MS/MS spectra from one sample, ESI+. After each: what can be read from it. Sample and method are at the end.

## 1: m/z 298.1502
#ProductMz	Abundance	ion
280.1187	0.12
234.1127	0.06
207.8154	0.06
163.0607	0.10	C6H11O5+ loss of C5H13NO3
145.0499	0.58	C6H9O4+ loss of C5H15NO4
127.0392	0.30	C6H7O3+ loss of C5H17NO5
123.0447	0.06	C7H7O2+ loss of C4H17NO6
109.0291	0.14	C6H5O2+ loss of C5H19NO6
97.0289	0.20	C5H5O2+
91.0395	0.09	C3H7O3+
85.0291	1.00	C4H5O2+
81.0345	0.07	C5H5O+
73.0656	0.22	C4H9O+
69.0342	0.13	C4H5O+
61.0293	0.10	C2H5O2+
55.0551	0.06	C4H7+
C11H24NO8+; most likely C11H20O8 as [M+NH4]+. No structure assigned. Likely class: Fatty Acyls. Eluted at 0.6 min.

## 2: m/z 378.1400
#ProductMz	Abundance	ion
199.0603	1.00	C9H11O5+ loss of C6H13NO5
181.0498	0.11	C9H9O4+ loss of C6H15NO6
180.0869	0.08	C6H14NO5+ loss of C9H10O5
173.0808	0.05	C8H13O4+
167.0342	0.02
163.0389	0.02
155.0704	0.53	C8H11O3+
145.0496	0.04
140.0469	0.79	C7H8O3+•
127.0394	0.05	C6H7O3+
123.0444	0.20	C7H7O2+
97.0290	0.05	C5H5O2+
95.0497	0.12	C6H7O+
85.0292	0.16	C4H5O2+
69.0345	0.03
Glucosyringic acid, COc1cc(C(=O)O)cc(OC)c1OC1OC(CO)C(O)C(O)C1O or a close isomer (C15H20O10, [M+NH4]+). Likely class: Tannins. Eluted at 0.6 min.
Possible structures for C15H20O10 [M+NH4]+ (probability): Glucosyringic acid, COc1cc(C(=O)O)cc(OC)c1OC1OC(CO)C(O)C(O)C1O (40%) | Benzoic acid + 1O, 2MeO, O-Hex, COc1cc(C(=O)OC2OC(CO)C(O)C(O)C2O)cc(OC)c1O (12%) | other (48%)

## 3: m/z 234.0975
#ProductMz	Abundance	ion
188.0918	0.54	C8H14NO4+ loss of CH2O2
170.0816	0.02
163.0389	0.03
142.0865	0.19	C7H12NO2+ loss of C2H4O4
118.0865	0.12	C5H12NO2+ loss of C4H4O4
116.0347	0.04	C4H6NO3+ loss of C5H10O3
99.0083	0.02
89.0240	0.15	C3H5O3+ loss of C6H11NO3
88.0400	0.02
72.0816	1.00	C4H10N+ loss of C5H6O6
71.0136	0.12	C3H3O2+ loss of C6H13NO4
55.0551	0.03
C9H16NO6+; most likely C9H15NO6 as [M+H]+. No structure assigned. Likely class: Carboxylic acids and derivatives. Eluted at 0.7 min.
Possible structures for C9H15NO6 [M+H]+ (probability): CC(C)C(NC(=O)CC(O)C(=O)O)C(=O)O (45%) | CC(C)C(NC(=O)C(O)CC(=O)O)C(=O)O (26%) | other (29%)

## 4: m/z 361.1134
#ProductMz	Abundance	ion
199.0604	0.88	C9H11O5+ loss of C6H10O5
181.0499	0.07	C9H9O4+ loss of C6H12O6
155.0703	0.65	C8H11O3+
140.0470	1.00	C7H8O3+•
123.0444	0.23	C7H7O2+
95.0497	0.23	C6H7O+
85.0292	0.09	C4H5O2+
74.0638	0.05
58.0296	0.05
C15H21O10+; most likely C15H20O10 as [M+H]+. No structure assigned. Likely class: Tannins. Eluted at 0.7 min.
Possible structures for C15H20O10 [M+H]+ (probability): Benzoic acid + 1O, 2MeO, O-Hex, COc1cc(C(=O)OC2OC(CO)C(O)C(O)C2O)cc(OC)c1O (29%) | Glucosyringic acid, COc1cc(C(=O)O)cc(OC)c1OC1OC(CO)C(O)C(O)C1O (13%) | other (58%)

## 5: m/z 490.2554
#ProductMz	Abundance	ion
490.2549	1.00	C25H36N3O7+ precursor
472.2440	0.64	C25H34N3O6+ loss of H2O
336.1916	0.22	C17H26N3O4+ loss of C8H10O3
310.2120	0.32	C16H28N3O3+ loss of C9H8O4
301.9828	0.05
293.1855	0.11	C16H25N2O3+ loss of C9H11NO4
275.9718	0.10
236.1278	0.15	C13H18NO3+
222.1128	0.62	C12H16NO3+
220.0970	0.71	C12H14NO3+
188.0699	0.05	C11H10NO2+
172.1443	0.15	C8H18N3O+
165.9832	0.05
165.0549	0.25	C9H9O3+
163.0390	0.57	C9H7O3+
155.1180	0.72	C8H15N2O+
137.0600	0.06	C8H9O2+
123.0444	0.24	C7H7O2+
113.0715	0.08	C5H9N2O+
91.9630	0.09
84.0819	0.05	C5H10N+
72.0817	0.16	C4H10N+
C25H36N3O7+; most likely C25H35N3O7 as [M+H]+. No structure assigned. Likely class: Phenols. Eluted at 0.7 min.
Possible structures for C25H35N3O7 [M+H]+ (probability): O=C(CCc1ccc(O)c(O)c1)NCCCCNCCCNC(=O)CC(O)c1ccc(O)c(O)c1 (in silico) (14%) | O=C(CCc1ccc(O)c(O)c1)NCCCNCCCCNC(=O)CC(O)c1ccc(O)c(O)c1 (in silico) (3%) | other (83%)

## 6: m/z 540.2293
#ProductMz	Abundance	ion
281.0793	0.02
199.0967	0.95	C10H15O4+
181.0860	1.00	C10H13O3+
166.0623	0.04
163.0605	0.03	C6H11O5+
149.0593	0.03
145.0495	0.07	C6H9O4+
127.0390	0.07	C6H7O3+
121.9829	0.02
121.0649	0.07	C8H9O+
109.0288	0.03	C6H5O2+
102.0367	0.02
97.0290	0.07	C5H5O2+
85.0291	0.20	C4H5O2+
81.0340	0.03	C5H5O+
69.0345	0.04	C4H5O+
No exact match. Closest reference: jasminoside R, CC1=C(C(=O)OC2OC(COC3OC(CO)C(O)C(O)C3O)C(O)C(O)C2O)C(C)(C)CC=C1 ([M+NH4]+ 508.2389), shifted by +31.9898 (+O2). Likely C22H34O14, observed as [M+NH4]+. The link is tentative. Eluted at 0.8 min.

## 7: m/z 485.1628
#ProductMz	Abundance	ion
485.1640	1.00	C20H30NaO12+ precursor
467.2044	0.06
457.8057	0.03
431.1824	0.08
401.1721	0.08
353.1210	0.06	C15H22NaO8+ loss of C5H8O4
323.9113	0.03
323.0402	0.14
322.0328	0.39
279.8019	0.03
273.0591	0.09	C9H14NaO8+
201.0393	0.04	C8H9O6+
188.8244	0.03
186.0495	0.05
185.0424	0.10	C6H10NaO5+
177.0548	0.69	C10H9O3+
160.9879	0.05
159.9807	0.07
145.0284	0.17	C9H5O2+
131.0494	0.04	C9H7O+
113.0567	0.03	C4H10NaO2+
84.0814	0.05
C20H30NaO12+; most likely C20H30O12 as [M+Na]+. No structure assigned. Another ion of the same compound would help confirm this. Eluted at 0.9 min.

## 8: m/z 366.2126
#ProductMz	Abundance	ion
338.7300	0.04
169.1220	0.07	C10H17O2+ loss of C6H15NO6
151.1120	0.38	C10H15O+
133.1014	0.32	C10H13+
123.1172	0.46	C9H15+
121.1016	0.28	C9H13+
111.0803	0.06	C7H11O+
109.1016	0.15	C8H13+
109.0658	0.04	C7H9O+
107.0860	0.40	C8H11+
105.0704	0.16	C8H9+
100.1126	0.18
95.0862	0.07	C7H11+
95.0497	0.14	C6H7O+
93.0705	1.00	C7H9+
91.0548	0.11	C7H7+
85.0291	0.16	C4H5O2+
83.0499	0.52	C5H7O+
81.0706	0.67	C6H9+
71.0499	0.05	C4H7O+
67.0550	0.10	C5H7+
55.0550	0.06	C4H7+
The ion is C16H32NO8+. Eluted at 1.0 min.

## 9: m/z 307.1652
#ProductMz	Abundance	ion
307.1636	0.23	C16H23N2O4+ precursor
261.1175	0.08
261.0884	0.12
198.9671	0.06
175.0866	0.13	C10H11N2O+ loss of C6H12O3
161.1283	0.40	C7H17N2O2+ loss of C9H6O2
158.0599	0.25	C10H8NO+ loss of C6H15NO3
157.0764	0.23	C10H9N2+ loss of C6H14O4
147.0441	1.00	C9H7O2+ loss of C7H16N2O2
130.0860	0.10	C6H12NO2+ loss of C10H11NO2
130.0653	0.14	C9H8N+ loss of C7H15NO4
122.0839	0.04
119.0494	0.13	C8H7O+ loss of C8H16N2O3
100.1128	0.06	C6H14N+
86.0971	0.06	C5H12N+
84.0815	0.08	C5H10N+
C16H23N2O4+; most likely C16H22N2O4 as [M+H]+. No structure assigned. Eluted at 1.0 min.

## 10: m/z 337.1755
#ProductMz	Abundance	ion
337.1760	0.23	C17H25N2O5+ precursor
207.0659	0.04	C11H11O4+ loss of C6H14N2O
177.0548	1.00	C10H9O3+ loss of C7H16N2O2
175.0392	0.02
161.1286	0.19	C7H17N2O2+ loss of C10H8O3
149.0601	0.02
145.0285	0.38	C9H5O2+ loss of C8H20N2O3
130.0864	0.06	C6H12NO2+
117.0338	0.04	C8H5O+
84.0814	0.05	C5H10N+
C17H25N2O5+; most likely C17H24N2O5 as [M+H]+. No structure assigned. Eluted at 1.1 min.
Possible structures for C17H24N2O5 [M+H]+ (probability): CNC(CCCCNC(=O)C=Cc1ccc(O)c(OC)c1)C(=O)O (in silico) (9%) | CNCCCCC(NC(=O)C=Cc1ccc(O)c(OC)c1)C(=O)O (in silico) (6%) | other (85%)

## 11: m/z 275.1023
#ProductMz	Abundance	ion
228.9604	0.03
210.9509	0.03
202.0858	0.57	C12H12NO2+ loss of C2H3NO2
170.0597	1.00	C11H8NO+ loss of C3H7NO3
142.0650	0.07	C10H8N+ loss of C4H7NO4
84.9603	0.04
74.0243	0.03
C14H15N2O4+; most likely C14H14N2O4 as [M+H]+. No structure assigned. Eluted at 1.3 min.
Possible structures for C14H14N2O4 [M+H]+ (probability): COC(=O)C1NC(C(=O)O)Cc2c1[nH]c1ccccc21 (in silico) (19%) | other (81%)

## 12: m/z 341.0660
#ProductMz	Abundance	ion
313.0702	0.33	C17H13O6+ loss of CO
295.0602	0.55	C17H11O5+ loss of CH2O2
277.0495	0.20	C17H9O4+ loss of CH2O2 + H2O
269.0806	0.66	C16H13O4+ loss of C2O3
267.0646	0.05	C16H11O4+ loss of C2H2O3
251.0704	1.00	C16H11O3+ loss of C2H2O4
249.0560	0.26	C16H9O3+ loss of C2H4O4
233.0596	0.25	C16H9O2+ loss of C2H4O5
223.0757	0.85	C15H11O2+ loss of C3H2O5
221.0598	0.10	C15H9O2+ loss of C3H4O5
205.0650	0.31	C15H9O+ loss of C3H4O6
197.9500	0.05
195.0809	0.10	C14H11O+ loss of C4H2O6
187.0761	0.07
181.0654	0.11	C13H9O+ loss of C5H4O6
162.0484	0.05
160.0520	0.25	C10H8O2+•
137.0595	0.12
109.0286	0.05	C6H5O2+
100.1126	0.09
91.9642	0.05
89.1080	0.05
The ion is C18H13O7+. Eluted at 1.3 min.

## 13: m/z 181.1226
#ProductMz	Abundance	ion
181.1221	0.46	C11H17O2+ precursor
163.1120	0.83	C11H15O+ loss of H2O
163.0393	0.44
157.9737	0.11
145.0292	0.10
135.0439	0.10
129.9792	0.31
125.0599	1.00	C7H9O2+ loss of C4H8
121.1017	0.06	C9H13+ loss of C2H4O2
116.9722	0.07
111.9686	0.27
109.0673	0.05
97.0652	0.27	C6H9O+ loss of C5H8O
95.0496	0.16	C6H7O+ loss of C5H10O
91.9690	0.08
83.0499	0.40	C5H7O+ loss of C6H10O
81.0342	0.05	C5H5O+ loss of C6H12O
79.0552	0.06	C6H7+ loss of C5H10O2
57.0708	0.26	C4H9+ loss of C7H8O2
56.9657	0.05
The ion is C11H17O2+. Eluted at 1.4 min.

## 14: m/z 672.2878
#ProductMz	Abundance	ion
628.5098	0.03
526.1080	0.03
476.4382	0.02
311.1277	0.03
237.1129	0.03
219.1010	1.00	C13H15O3+
201.0918	0.05	C13H13O2+
191.1064	0.02
189.0910	0.15	C12H13O2+
187.0749	0.03
175.0747	0.04
174.0669	0.03
164.0692	0.03
159.0799	0.05	C11H11O+
137.0594	0.11	C8H9O2+
133.0495	0.05	C5H9O4+
121.0649	0.03
115.0390	0.07	C5H7O3+
97.0287	0.05	C5H5O2+
87.0445	0.07	C4H7O2+
85.0288	0.03
69.0343	0.05	C4H5O+
C31H46NO15+; most likely C31H42O15 as [M+NH4]+. No structure assigned. Likely class: Lignan glycosides. Eluted at 1.4 min.
Possible structures for C31H42O15 [M+NH4]+ (probability): COc1cc(C2c3cc(O)c(OC)cc3CC(CO)C2COC2OC(CO)C(O)C(O)C2OC2OCC(O)(CO)C2O)ccc1O (6%) | COc1cc(C2c3cc(O)c(OC)cc3CC(CO)C2COC2OC(COC3OCC(O)(CO)C3O)C(O)C(O)C2O)ccc1O (in silico) (5%) | other (89%)

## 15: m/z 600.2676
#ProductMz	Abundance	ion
267.1221	0.04	C14H19O5+
249.1121	1.00	C14H17O4+
231.1021	0.03	C14H15O3+
219.1021	0.02	C13H15O3+
207.0655	0.14
204.0780	0.03
189.0908	0.03	C12H13O2+
187.0753	0.08	C12H11O2+
177.0550	0.10
175.0395	0.06
167.0700	0.02	C9H11O3+
159.0807	0.07	C11H11O+
157.0643	0.02
147.0435	0.03
145.0285	0.02
131.0858	0.04	C10H11+
129.0700	0.03	C10H9+
[M+NH4]+ of C28H38O13. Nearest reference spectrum Lyoniresinol 9'-glucoside, COc1cc(C2c3c(cc(OC)c(O)c3OC)CC(CO)C2COC2OC(CO)C(O)C(O)C2O)cc(OC)c1O; the fit is partial, so an isomer is as likely. Ambiguous: COc1cc(C2c3cc(OC)c(OC4OC(CO)C(O)C(O)C4O)c(OC)c3CC(CO)C2CO)cc(OC)c1O fits too. Eluted at 1.5 min.

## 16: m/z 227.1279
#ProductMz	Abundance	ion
209.1083	0.31
191.1069	0.40	C12H15O2+ loss of 2 H2O
181.1218	0.36	C11H17O2+ loss of CH2O2
169.0861	0.87	C9H13O3+ loss of C3H6O
167.1067	0.24	C10H15O2+ loss of C2H4O2
163.1117	1.00	C11H15O+ loss of CH2O2 + H2O
163.0023	0.16
151.0751	0.15	C9H11O2+ loss of C3H8O2
145.1015	0.39	C11H13+ loss of CH6O4
121.1013	0.46	C9H13+ loss of C3H6O4
121.0650	0.18	C8H9O+ loss of C4H10O3
113.0600	0.21	C6H9O2+ loss of C6H10O2
107.0860	0.67	C8H11+ loss of C4H8O4
105.0704	0.29	C8H9+ loss of C4H10O4
97.0651	0.25	C6H9O+ loss of C6H10O3
95.0861	0.22	C7H11+ loss of C5H8O4
93.0704	0.32	C7H9+ loss of C5H10O4
90.9771	0.28
85.0655	0.54	C5H9O+ loss of C7H10O3
69.0705	0.17	C5H9+ loss of C7H10O4
67.0549	0.18	C5H7+ loss of C7H12O4
55.0187	0.20	C3H3O+ loss of C9H16O3
C12H19O4+; most likely C12H18O4 as [M+H]+. No structure assigned. Eluted at 1.6 min.

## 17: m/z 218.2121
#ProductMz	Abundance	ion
218.2119	1.00	C12H28NO2+ precursor
200.2017	0.09	C12H26NO+ loss of H2O
200.1283	0.05
195.0602	0.04
194.9827	0.08
176.9729	0.06
146.9621	0.04
128.9509	0.05
106.0869	0.10
88.0766	0.16
86.0973	0.05
71.0864	0.04	C5H11+ loss of C7H17NO2
70.0661	0.05
59.0074	0.03
57.0708	0.03	C4H9+ loss of C8H19NO2
The ion is C12H28NO2+. Eluted at 2.0 min.

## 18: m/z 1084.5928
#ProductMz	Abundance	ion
561.3812	0.11
451.3424	0.41	C27H47O5+
433.3322	0.83	C27H45O4+
415.3214	1.00	C27H43O3+
397.3110	0.50	C27H41O2+
379.3002	0.21	C27H39O+
293.1238	0.11	C12H21O8+
291.1956	0.31	C18H27O3+
273.1854	0.97	C18H25O2+
255.1748	0.14	C18H23O+
227.1803	0.17	C17H23+
213.1642	0.66	C16H21+
159.1172	0.15	C12H15+
139.0757	0.14	C8H11O2+
129.0552	0.22	C6H9O3+
113.0968	0.18	C7H13O+
111.0447	0.18	C6H7O2+
95.0862	0.12	C7H11+
85.0657	0.12	C5H9O+
85.0293	0.58	C4H5O2+
83.0500	0.17	C5H7O+
81.0708	0.23	C6H9+
C51H90NO23+; most likely C51H86O23 as [M+NH4]+. No structure assigned. Likely class: Steroids and steroid derivatives. Eluted at 2.0 min.

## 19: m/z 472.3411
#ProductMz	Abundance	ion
472.3403	0.08	C29H46NO4+ precursor
454.3308	0.23	C29H44NO3+ loss of H2O
436.3199	0.13	C29H42NO2+ loss of 2 H2O
418.3091	0.03
412.3208	0.08	C27H42NO2+ loss of C2H4O2
251.1780	0.05
224.1639	0.03
222.1482	0.44	C13H20NO2+
213.1632	0.07	C16H21+
163.1113	1.00	C11H15O+
157.1008	0.03
145.1008	0.15	C11H13+
126.0912	0.24	C7H12NO+
123.0805	0.04	C8H11O+
121.1010	0.09	C9H13+
114.0915	0.06	C6H12NO+
112.0751	0.03
109.0649	0.18	C7H9O+
107.0856	0.03
98.0968	0.03
84.0813	0.26	C5H10N+
70.0658	0.03
The ion is C29H46NO4+. Likely class: Steroids and steroid derivatives. Eluted at 2.4 min.

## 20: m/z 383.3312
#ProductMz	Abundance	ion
383.3306	1.00	C27H43O+ precursor
365.3219	0.43	C27H41+ loss of H2O
271.2056	0.11	C19H27O+ loss of C8H16
255.2113	0.18	C19H27+ loss of C8H16O
253.1955	0.12	C19H25+ loss of C8H18O
173.1326	0.11	C13H17+
161.1330	0.15	C12H17+
159.1172	0.24	C12H15+
157.1016	0.20	C12H13+
151.1123	0.14	C10H15O+
149.1330	0.15	C11H17+
147.1174	0.17	C11H15+
145.1006	0.15	C11H13+
133.1015	0.22	C10H13+
121.1018	0.14	C9H13+
119.0858	0.15	C9H11+
109.1015	0.17	C8H13+
105.0704	0.10	C8H9+
99.0811	0.47	C6H11O+
95.0863	0.24	C7H11+
81.0707	0.52	C6H9+
69.0708	0.16	C5H9+
The ion is C27H43O+. Eluted at 2.6 min.
Possible structures for C27H42O [M+H]+ (probability): CC(C)=CCC=C(C)C1CCC2C3CC=C4CC(O)CCC4(C)C3CCC12C (19%) | other (81%)

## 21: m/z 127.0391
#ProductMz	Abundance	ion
127.0391	1.00	C6H7O3+ precursor
120.9809	0.03
109.1012	0.02
109.0288	0.61	C6H5O2+ loss of H2O
103.9739	0.01
102.9708	0.03
99.0445	0.11	C5H7O2+ loss of CO
97.0291	0.01	C5H5O2+ loss of CH2O
85.9635	0.04
85.0290	0.01	C4H5O2+ loss of C2H2O
84.9603	0.11
83.0497	0.01	C5H7O+ loss of CO2
83.0133	0.01	C4H3O2+ loss of C2H4O
81.0342	0.31	C5H5O+ loss of CH2O2
71.0499	0.12	C4H7O+ loss of C2O2
69.0343	0.10	C4H5O+ loss of C2H2O2
67.9356	0.01
57.0707	0.01
57.0343	0.02	C3H5O+ loss of C3H2O2
56.9655	0.02
55.0187	0.08
53.0395	0.08	C4H5+ loss of C2H2O3
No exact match. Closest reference: 3,4-dihydroxyphenylglycol, OCC(O)c1ccc(O)c(O)c1 ([M+H-H2O]+ 153.0546), shifted by -26.0157 (-C2H2). That gives C6H7O3+. The formula is firmer than the structure. Eluted at 2.8 min.

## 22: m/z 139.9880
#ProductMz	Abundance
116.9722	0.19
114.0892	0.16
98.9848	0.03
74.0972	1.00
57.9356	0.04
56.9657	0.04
No confident match or formula. Eluted at 2.8 min.

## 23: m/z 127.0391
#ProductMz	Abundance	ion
127.0390	1.00	C6H7O3+ precursor
121.9840	0.01
120.9812	0.03
109.0286	0.46	C6H5O2+ loss of H2O
103.9739	0.01
102.9704	0.03
99.0444	0.09	C5H7O2+ loss of CO
97.0290	0.01
85.9635	0.04
85.0289	0.01	C4H5O2+ loss of C2H2O
84.9602	0.10
83.0492	0.01
83.0133	0.01	C4H3O2+ loss of C2H4O
81.0341	0.26	C5H5O+ loss of CH2O2
71.0499	0.11	C4H7O+ loss of C2O2
69.0342	0.08	C4H5O+ loss of C2H2O2
67.9357	0.01
64.9554	0.01
57.0342	0.02	C3H5O+ loss of C3H2O2
56.9656	0.02
55.0187	0.07	C3H3O+ loss of C3H4O2
53.0395	0.07
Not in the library, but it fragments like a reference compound (Cc1cc(O)c(C)o1) offset by +13.9793 = +O -H2. Likely C6H6O3, observed as [M+H]+. The formula is firmer than the structure. Eluted at 3.2 min.

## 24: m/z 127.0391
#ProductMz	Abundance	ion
127.0391	1.00	C6H7O3+ precursor
109.0288	0.37	C6H5O2+ loss of H2O
99.0446	0.10	C5H7O2+ loss of CO
92.0187	0.01
91.9683	0.02
85.9637	0.03
84.9604	0.06
81.0342	0.23	C5H5O+ loss of CH2O2
71.0500	0.12	C4H7O+ loss of C2O2
69.0343	0.09	C4H5O+ loss of C2H2O2
57.0344	0.02	C3H5O+ loss of C3H2O2
56.9658	0.02
55.0188	0.09	C3H3O+ loss of C3H4O2
53.0394	0.05
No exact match. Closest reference: a known compound, Cc1cc(O)c(C)o1 ([M+H]+ 113.0597), shifted by +13.9793 (+O -H2). Formula C6H6O3, [M+H]+. The scaffold is a hypothesis. Eluted at 4.5 min.

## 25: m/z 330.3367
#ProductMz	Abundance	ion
330.3362	1.00	C20H44NO2+ precursor
312.3269	0.06	C20H42NO+ loss of H2O
237.9072	0.03
229.0927	0.02
106.0867	0.10	C4H12NO2+
102.0914	0.04	C5H12NO+
95.0859	0.02
91.9625	0.02
88.0764	0.12	C4H10NO+
81.0360	0.02
71.0866	0.03	C5H11+
70.0658	0.08	C4H8N+
57.0708	0.06	C4H9+
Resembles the [M+H]+ spectrum of 2,2'-(Tetradecylimino)diethanol (CCCCCCCCCCCCCCN(CCO)CCO, m/z 302.3054); the precursor differs by +C2H4. That gives C20H43NO2 ([M+H]+). Reads as C2H4 more (chain two carbons longer, or two methyls). The formula is firmer than the structure. Eluted at 4.6 min.

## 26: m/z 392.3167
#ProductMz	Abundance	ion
392.3160	0.11	C24H42NO3+ precursor
346.3120	0.07	C23H40NO+ loss of CH2O2
263.8555	0.04
170.9420	0.04
156.2057	0.04
149.0232	0.08	C8H5O3+
132.1024	0.44	C6H14NO2+
95.0863	0.05	C7H11+
86.0973	1.00	C5H12N+
81.0707	0.04	C6H9+
79.0554	0.04
69.0708	0.05	C5H9+
53.8993	0.03
C24H42NO3+; most likely C24H41NO3 as [M+H]+. No structure assigned. Eluted at 5.5 min.

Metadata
Organism or sample type: Solanum tuberosum
Acquired on: Orbitrap
Material: tuber skin (periderm)
Extract: methanol with 1% acetic acid
